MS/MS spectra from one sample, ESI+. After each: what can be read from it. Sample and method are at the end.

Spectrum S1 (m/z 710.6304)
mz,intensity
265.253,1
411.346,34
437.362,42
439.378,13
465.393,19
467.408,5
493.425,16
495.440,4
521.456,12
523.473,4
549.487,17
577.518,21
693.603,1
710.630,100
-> Lipid: TG 40:1 (C43H80O6, [M+NH4]+). Eluted at 9.2 min.
Peaks:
  710.630 C43H84NO6+ precursor
  577.518 C37H69O4+
  549.487 C35H65O4+
  523.473 C33H63O4+
  521.456 C33H61O4+
  495.440 C31H59O4+
  493.425 C31H57O4+
  467.408 C29H55O4+
  465.393 C29H53O4+
  439.378 C27H51O4+
  437.362 C27H49O4+
  411.346 C25H47O4+

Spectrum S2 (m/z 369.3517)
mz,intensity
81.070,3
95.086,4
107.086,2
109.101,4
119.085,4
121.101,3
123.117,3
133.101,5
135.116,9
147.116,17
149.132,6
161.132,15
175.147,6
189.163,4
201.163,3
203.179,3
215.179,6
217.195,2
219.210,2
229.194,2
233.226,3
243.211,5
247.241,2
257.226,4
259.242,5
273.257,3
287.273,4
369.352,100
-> Ion formula C27H45+; adduct and structure open. (p = 1.00). Eluted at 9.2 min.
Peaks:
  369.352 C27H45+ precursor
  287.273 C21H35+ loss of C6H10
  273.257 C20H33+ loss of C7H12
  259.242 C19H31+
  257.226 C19H29+
  247.241 C18H31+
  243.211 C18H27+
  233.226 C17H29+
  229.194 C17H25+
  219.210 C16H27+
  217.195 C16H25+
  215.179 C16H23+
  203.179 C15H23+
  201.163 C15H21+
  189.163 C14H21+
  175.147 C13H19+
  161.132 C12H17+
  149.132 C11H17+
  147.116 C11H15+
  135.116 C10H15+
  133.101 C10H13+
  123.117 C9H15+
  121.101 C9H13+
  119.085 C9H11+
  109.101 C8H13+
  107.086 C8H11+
  95.086 C7H11+
  81.070 C6H9+

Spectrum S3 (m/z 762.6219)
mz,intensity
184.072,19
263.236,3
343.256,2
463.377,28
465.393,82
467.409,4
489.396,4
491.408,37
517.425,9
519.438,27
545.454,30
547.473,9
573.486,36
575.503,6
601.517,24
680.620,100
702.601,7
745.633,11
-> Unknown. Eluted at 9.3 min.

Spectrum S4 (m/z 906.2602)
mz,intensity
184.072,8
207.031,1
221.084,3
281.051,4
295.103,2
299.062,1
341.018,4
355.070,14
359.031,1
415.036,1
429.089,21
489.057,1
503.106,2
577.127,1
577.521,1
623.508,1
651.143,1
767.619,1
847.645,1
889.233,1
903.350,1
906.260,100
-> Not annotated. Eluted at 9.4 min.

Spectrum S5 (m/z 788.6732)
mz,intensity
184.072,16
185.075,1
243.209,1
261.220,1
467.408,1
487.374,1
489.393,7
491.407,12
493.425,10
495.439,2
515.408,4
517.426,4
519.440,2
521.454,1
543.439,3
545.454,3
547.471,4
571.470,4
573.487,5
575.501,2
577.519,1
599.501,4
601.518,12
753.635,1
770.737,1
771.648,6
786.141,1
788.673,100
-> Lipid: TG 46:4 (C49H86O6, [M+NH4]+). Eluted at 9.4 min.
Peaks:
  788.673 C49H90NO6+ precursor
  771.648 C49H87O6+ loss of NH3
  753.635 C49H85O5+ loss of H2O + NH3
  601.518 C39H69O4+
  599.501 C39H67O4+
  577.519 C37H69O4+
  575.501 C37H67O4+
  573.487 C37H65O4+
  571.470 C37H63O4+
  547.471 C35H63O4+
  545.454 C35H61O4+
  543.439 C35H59O4+
  521.454 C33H61O4+
  519.440 C33H59O4+
  517.426 C33H57O4+
  515.408 C33H55O4+
  495.439 C31H59O4+
  493.425 C31H57O4+
  491.407 C31H55O4+
  489.393 C31H53O4+
  467.408 C29H55O4+
  261.220 C18H29O+
  243.209 C18H27+

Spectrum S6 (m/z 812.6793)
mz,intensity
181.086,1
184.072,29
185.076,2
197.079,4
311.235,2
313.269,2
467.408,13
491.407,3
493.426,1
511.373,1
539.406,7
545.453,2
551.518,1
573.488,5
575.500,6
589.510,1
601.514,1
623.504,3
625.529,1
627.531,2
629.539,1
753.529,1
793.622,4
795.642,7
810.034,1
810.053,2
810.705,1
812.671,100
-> Level 3: TG 48:6 | C51H86O6 | [M+NH4]+. Only the total of carbons and double bonds is known. Eluted at 9.4 min.
Peaks:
  812.671 C51H90NO6+ precursor
  627.531 C41H71O4+
  623.504 C41H67O4+
  575.500 C37H67O4+
  573.488 C37H65O4+
  545.453 C35H61O4+
  539.406 C35H55O4+
  493.426 C31H57O4+
  491.407 C31H55O4+
  467.408 C29H55O4+
  311.235 C22H31O+
  197.079 C10H13O4+

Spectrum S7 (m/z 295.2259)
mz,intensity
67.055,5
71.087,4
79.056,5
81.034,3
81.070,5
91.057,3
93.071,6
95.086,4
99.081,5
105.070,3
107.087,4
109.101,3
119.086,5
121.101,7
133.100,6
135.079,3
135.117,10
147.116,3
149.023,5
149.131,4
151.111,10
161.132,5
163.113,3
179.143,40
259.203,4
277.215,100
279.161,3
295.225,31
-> Ion formula C18H31O3+; adduct and structure open. (p = 1.00). Eluted at 9.5 min.
Peaks:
  295.225 C18H31O3+ precursor
  277.215 C18H29O2+ loss of H2O
  179.143 C12H19O+
  161.132 C12H17+
  151.111 C10H15O+
  135.117 C10H15+
  133.100 C10H13+
  121.101 C9H13+
  119.086 C9H11+
  99.081 C6H11O+
  95.086 C7H11+
  93.071 C7H9+
  81.070 C6H9+

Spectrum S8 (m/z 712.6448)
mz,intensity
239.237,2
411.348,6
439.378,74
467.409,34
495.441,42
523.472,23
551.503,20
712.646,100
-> triacylglycerol; TG 40:0; C43H82O6; [M+NH4]+. Eluted at 9.5 min.
Peaks:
  712.646 C43H86NO6+ precursor
  551.503 C35H67O4+
  523.472 C33H63O4+
  495.441 C31H59O4+
  467.409 C29H55O4+
  439.378 C27H51O4+
  411.348 C25H47O4+

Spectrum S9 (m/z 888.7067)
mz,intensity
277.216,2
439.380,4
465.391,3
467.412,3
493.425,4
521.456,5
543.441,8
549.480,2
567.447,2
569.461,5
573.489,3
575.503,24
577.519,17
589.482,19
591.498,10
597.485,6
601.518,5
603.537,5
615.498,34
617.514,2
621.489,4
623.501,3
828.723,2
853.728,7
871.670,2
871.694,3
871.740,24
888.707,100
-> Ion formula probably C57H94NO6+. Eluted at 9.5 min.
Peaks:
  888.707 C57H94NO6+ precursor
  623.501 C41H67O4+
  621.489 C41H65O4+
  617.514 C39H69O5+
  615.498 C39H67O5+
  601.518 C39H69O4+
  597.485 C39H65O4+
  591.498 C37H67O5+
  589.482 C37H65O5+
  577.519 C37H69O4+
  575.503 C37H67O4+
  573.489 C37H65O4+
  543.441 C35H59O4+
  521.456 C33H61O4+
  493.425 C31H57O4+
  465.391 C29H53O4+
  277.216 C18H29O2+

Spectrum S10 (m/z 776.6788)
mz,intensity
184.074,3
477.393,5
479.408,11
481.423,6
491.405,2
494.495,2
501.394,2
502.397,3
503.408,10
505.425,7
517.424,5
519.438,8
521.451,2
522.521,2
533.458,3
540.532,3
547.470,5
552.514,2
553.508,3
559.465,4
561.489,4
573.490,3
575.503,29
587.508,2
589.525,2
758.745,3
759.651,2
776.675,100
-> triacylglycerol; TG 45:3; C48H86O6; [M+NH4]+. Eluted at 9.5 min.
Peaks:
  776.675 C48H90NO6+ precursor
  759.651 C48H87O6+ loss of NH3
  575.503 C37H67O4+
  573.490 C37H65O4+
  561.489 C36H65O4+
  547.470 C35H63O4+
  540.532 C34H70NO3+
  533.458 C34H61O4+
  522.521 C34H68NO2+
  519.438 C33H59O4+
  517.424 C33H57O4+
  505.425 C32H57O4+
  503.408 C32H55O4+
  494.495 C32H64NO2+
  481.423 C30H57O4+
  479.408 C30H55O4+
  477.393 C30H53O4+

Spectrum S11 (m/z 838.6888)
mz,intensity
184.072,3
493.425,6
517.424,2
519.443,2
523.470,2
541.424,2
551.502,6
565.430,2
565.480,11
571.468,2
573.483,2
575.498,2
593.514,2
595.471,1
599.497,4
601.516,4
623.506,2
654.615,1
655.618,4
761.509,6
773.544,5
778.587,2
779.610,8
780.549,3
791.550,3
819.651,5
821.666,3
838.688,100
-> Ion formula C53H92NO6+; adduct and structure open. Likely class: Glycerolipids. (p = 0.97). Eluted at 9.5 min.
Peaks:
  838.688 C53H92NO6+ precursor
  821.666 C53H89O6+ loss of NH3
  654.615 C44H80NO2+
  623.506 C41H67O4+
  601.516 C39H69O4+
  595.471 C39H63O4+
  593.514 C37H69O5+
  571.468 C37H63O4+
  565.480 C35H65O5+
  565.430 C33H59NO6+•
  551.502 C35H67O4+
  541.424 C35H57O4+
  523.470 C33H63O4+
  517.424 C33H57O4+
  493.425 C31H57O4+
  184.072 C9H12O4+•

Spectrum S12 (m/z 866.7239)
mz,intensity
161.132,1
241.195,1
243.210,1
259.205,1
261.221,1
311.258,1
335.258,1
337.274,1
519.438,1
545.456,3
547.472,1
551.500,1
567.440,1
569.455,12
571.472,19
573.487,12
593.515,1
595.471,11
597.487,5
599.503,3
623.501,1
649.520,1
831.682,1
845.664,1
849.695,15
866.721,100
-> Level 3: TG 52:7 | C55H92O6 | [M+NH4]+. Eluted at 9.6 min.
Peaks:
  866.721 C55H96NO6+ precursor
  849.695 C55H93O6+ loss of NH3
  831.682 C55H91O5+ loss of H2O + NH3
  623.501 C41H67O4+
  599.503 C39H67O4+
  597.487 C39H65O4+
  595.471 C39H63O4+
  593.515 C37H69O5+
  573.487 C37H65O4+
  571.472 C37H63O4+
  569.455 C37H61O4+
  567.440 C37H59O4+
  545.456 C35H61O4+
  519.438 C33H59O4+
  337.274 C21H37O3+
  311.258 C19H35O3+
  261.221 C18H29O+
  259.205 C18H27O+

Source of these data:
Preparation in this study: Serum lipid extraction.
Run type: pooled QC
Method: LC-QTOF positive mode
Project: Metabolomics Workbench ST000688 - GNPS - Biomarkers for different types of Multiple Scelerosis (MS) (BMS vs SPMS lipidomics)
